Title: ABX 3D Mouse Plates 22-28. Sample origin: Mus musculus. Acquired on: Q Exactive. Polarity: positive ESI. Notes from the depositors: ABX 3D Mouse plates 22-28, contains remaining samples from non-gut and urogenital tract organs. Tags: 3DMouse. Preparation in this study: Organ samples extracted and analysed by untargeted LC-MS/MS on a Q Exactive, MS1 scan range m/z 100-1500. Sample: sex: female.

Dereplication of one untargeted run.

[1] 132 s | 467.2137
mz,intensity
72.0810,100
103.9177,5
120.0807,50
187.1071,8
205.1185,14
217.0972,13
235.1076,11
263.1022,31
Likely formula C21H30N4O8 ([M+H]+, ion C21H31N4O8+).
Fragment ions: 72.0810 C4H10N+ | 120.0807 C8H10N+ | 187.1071 C8H15N2O3+ | 205.1185 C8H17N2O4+ | 217.0972 C12H13N2O2+ | 235.1076 C12H15N2O3+ | 263.1022 C13H15N2O4+
Candidates for C21H30N4O8 [M+H]+, with the chance of each: CC(C)C(NC(=O)C(CC(=O)O)NC(=O)C(N)Cc1ccccc1)C(=O)NC(CO)C(=O)O (in silico) 0.15 | CC(C)C(NC(=O)C(Cc1ccccc1)NC(=O)C(N)CC(=O)O)C(=O)NC(CO)C(=O)O (in silico) 0.05 | other 0.80

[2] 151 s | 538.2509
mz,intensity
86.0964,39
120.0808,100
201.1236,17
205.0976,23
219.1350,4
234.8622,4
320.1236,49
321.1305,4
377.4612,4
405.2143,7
Likely formula C24H35N5O9 ([M+H]+, ion C24H36N5O9+). Class: Polypeptides.
Fragment ions: 86.0964 C5H12N+ | 120.0808 C8H10N+ | 201.1236 C9H17N2O3+ | 205.0976 C11H13N2O2+ | 320.1236 C15H18N3O5+ | 321.1305 C12H21N2O8+ | 405.2143 C20H29N4O5+

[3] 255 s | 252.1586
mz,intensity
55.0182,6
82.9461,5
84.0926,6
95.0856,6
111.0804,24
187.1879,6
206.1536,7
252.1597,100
Ion formula C14H22NO3+; adduct and structure open.
Fragment ions: 55.0182 C3H3O+ | 95.0856 C7H11+ | 111.0804 C7H11O+ | 206.1536 C13H20NO+ (CH2O2 lost) | 252.1597 C14H22NO3+ (precursor)
